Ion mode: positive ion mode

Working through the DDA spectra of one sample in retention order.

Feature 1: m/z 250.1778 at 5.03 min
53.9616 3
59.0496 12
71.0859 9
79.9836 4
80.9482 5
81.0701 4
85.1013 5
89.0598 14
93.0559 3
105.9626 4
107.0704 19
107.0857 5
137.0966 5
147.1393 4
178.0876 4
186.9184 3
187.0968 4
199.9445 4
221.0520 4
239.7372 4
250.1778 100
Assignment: Composition C13H25NNaO2+; not identified further. Another ion of the same compound would help confirm this.
Assigned peaks: 250.1778 = precursor | 137.0966 = C9H13O+ | 107.0857 = C8H11+ | 85.1013 = C6H13+ | 81.0701 = C6H9+ | 71.0859 = C5H11+ | 59.0496 = C3H7O+

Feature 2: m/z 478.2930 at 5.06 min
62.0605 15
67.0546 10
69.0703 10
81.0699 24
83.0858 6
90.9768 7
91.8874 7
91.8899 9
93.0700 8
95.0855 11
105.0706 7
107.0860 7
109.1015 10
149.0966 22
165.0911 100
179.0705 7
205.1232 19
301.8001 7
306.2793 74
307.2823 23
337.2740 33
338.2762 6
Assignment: Level 3: LPE 18:2 | C23H44NO7P | [M+H]+.
Assigned peaks: 337.2740 = C21H37O3+ | 306.2793 = C20H36NO+ | 205.1232 = C13H17O2+ | 179.0705 = C10H11O3+ | 165.0911 = C10H13O2+ | 149.0966 = C10H13O+ | 109.1015 = C8H13+ | 107.0860 = C8H11+ | 105.0706 = C8H9+ | 95.0855 = C7H11+ | 93.0700 = C7H9+ | 83.0858 = C6H11+ | 81.0699 = C6H9+ | 69.0703 = C5H9+ | 67.0546 = C5H7+ | 62.0605 = C2H8NO+

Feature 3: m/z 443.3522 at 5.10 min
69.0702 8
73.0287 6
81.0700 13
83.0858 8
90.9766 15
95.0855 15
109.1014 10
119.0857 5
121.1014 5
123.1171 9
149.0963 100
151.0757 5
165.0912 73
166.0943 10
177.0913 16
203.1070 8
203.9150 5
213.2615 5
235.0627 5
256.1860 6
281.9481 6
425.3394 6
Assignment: Composition C29H47O3+; not identified further. Likely class: Prenol lipids.
Assigned peaks: 203.1070 = C13H15O2+ | 177.0913 = C11H13O2+ | 165.0912 = C10H13O2+ | 151.0757 = C9H11O2+ | 149.0963 = C10H13O+ | 123.1171 = C9H15+ | 121.1014 = C9H13+ | 119.0857 = C9H11+ | 109.1014 = C8H13+ | 95.0855 = C7H11+ | 83.0858 = C6H11+ | 81.0700 = C6H9+ | 73.0287 = C3H5O2+ | 69.0702 = C5H9+

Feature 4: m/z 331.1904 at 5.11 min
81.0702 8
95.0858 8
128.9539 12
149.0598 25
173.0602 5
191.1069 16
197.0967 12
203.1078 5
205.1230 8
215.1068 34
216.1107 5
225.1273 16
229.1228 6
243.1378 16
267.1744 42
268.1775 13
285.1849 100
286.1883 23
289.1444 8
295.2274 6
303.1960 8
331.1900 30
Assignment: Level 3: C20H26O4 | [M+H]+ | carnosol or isomer | CC(C)c1cc2c(c(O)c1O)C13CCCC(C)(C)C1CC2OC3=O. Compound class: Prenol lipids.
Assigned peaks: 331.1900 = precursor | 303.1960 = C19H27O3+ (loss of CO) | 289.1444 = C17H21O4+ (loss of C3H6) | 285.1849 = C19H25O2+ (loss of CH2O2) | 267.1744 = C19H23O+ (loss of CH2O2 + H2O) | 243.1378 = C16H19O2+ (loss of C4H8O2) | 229.1228 = C15H17O2+ | 225.1273 = C16H17O+ | 215.1068 = C14H15O2+ | 205.1230 = C13H17O2+ | 203.1078 = C13H15O2+ | 197.0967 = C14H13O+ | 191.1069 = C12H15O2+ | 173.0602 = C11H9O2+ | 149.0598 = C9H9O2+

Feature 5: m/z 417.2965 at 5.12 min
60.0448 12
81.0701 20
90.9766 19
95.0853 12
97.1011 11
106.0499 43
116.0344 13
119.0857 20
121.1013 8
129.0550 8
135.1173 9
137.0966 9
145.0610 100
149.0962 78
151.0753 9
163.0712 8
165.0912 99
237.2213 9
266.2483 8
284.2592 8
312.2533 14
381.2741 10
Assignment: C21H41N2O6+; most likely C21H40N2O6 as [M+H]+. No structure assigned. Likely class: Carboxylic acids and derivatives.
Assigned peaks: 381.2741 = C21H37N2O4+ (loss of 2 H2O) | 312.2533 = C18H34NO3+ | 284.2592 = C17H34NO2+ | 266.2483 = C17H32NO+ | 237.2213 = C16H29O+ | 165.0912 = C10H13O2+ | 163.0712 = C5H11N2O4+ | 151.0753 = C9H11O2+ | 149.0962 = C10H13O+ | 145.0610 = C5H9N2O3+ | 137.0966 = C9H13O+ | 135.1173 = C10H15+ | 129.0550 = C6H9O3+ | 121.1013 = C9H13+ | 119.0857 = C9H11+ | 116.0344 = C4H6NO3+ | 106.0499 = C3H8NO3+ | 97.1011 = C7H13+ | 95.0853 = C7H11+ | 81.0701 = C6H9+ | 60.0448 = C2H6NO+
Chance of each structure for C21H40N2O6 [M+H]+: 9% CCCCCCCCCCCCCC(O)CC(=O)NCC(=O)NC(CO)C(=O)O (in silico) | 4% CC(C)CCCCCCCCCCC(O)CC(=O)NCC(=O)NC(CO)C(=O)O (in silico) | 87% other

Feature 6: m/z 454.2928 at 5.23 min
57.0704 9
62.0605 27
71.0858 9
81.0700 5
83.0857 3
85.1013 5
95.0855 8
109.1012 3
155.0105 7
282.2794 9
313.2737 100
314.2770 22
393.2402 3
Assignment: [M+H]+ of LPE 16:0, C21H44NO7P (rule-based lipid annotation).
Assigned peaks: 313.2737 = C19H37O3+ | 282.2794 = C18H36NO+ | 155.0105 = C3H8O5P+ | 95.0855 = C7H11+ | 85.1013 = C6H13+ | 81.0700 = C6H9+ | 71.0858 = C5H11+ | 62.0605 = C2H8NO+ | 57.0704 = C4H9+

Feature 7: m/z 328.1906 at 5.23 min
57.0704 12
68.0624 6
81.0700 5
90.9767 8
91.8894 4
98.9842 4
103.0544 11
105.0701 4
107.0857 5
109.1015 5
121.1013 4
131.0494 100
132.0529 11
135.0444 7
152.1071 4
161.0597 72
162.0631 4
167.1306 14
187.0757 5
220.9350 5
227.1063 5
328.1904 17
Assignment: Composition C20H26NO3+; not identified further. Likely class: Benzodioxoles.
Assigned peaks: 328.1904 = precursor | 227.1063 = C15H15O2+ | 187.0757 = C12H11O2+ | 161.0597 = C10H9O2+ | 135.0444 = C8H7O2+ | 131.0494 = C9H7O+ | 109.1015 = C8H13+ | 107.0857 = C8H11+ | 105.0701 = C8H9+ | 103.0544 = C8H7+ | 81.0700 = C6H9+ | 57.0704 = C4H9+

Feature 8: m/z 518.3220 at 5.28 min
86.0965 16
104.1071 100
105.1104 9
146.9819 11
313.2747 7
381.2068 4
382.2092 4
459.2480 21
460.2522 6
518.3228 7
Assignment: LPC 16:0, C24H50NO7P, [M+Na]+ (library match). Belongs to lysophosphatidylcholine.
Assigned peaks: 518.3228 = precursor | 459.2480 = C21H41NaO7P+ (loss of C3H9N) | 313.2747 = C19H37O3+ | 146.9819 = C2H5NaO4P+ | 104.1071 = C5H14NO+ | 86.0965 = C5H12N+
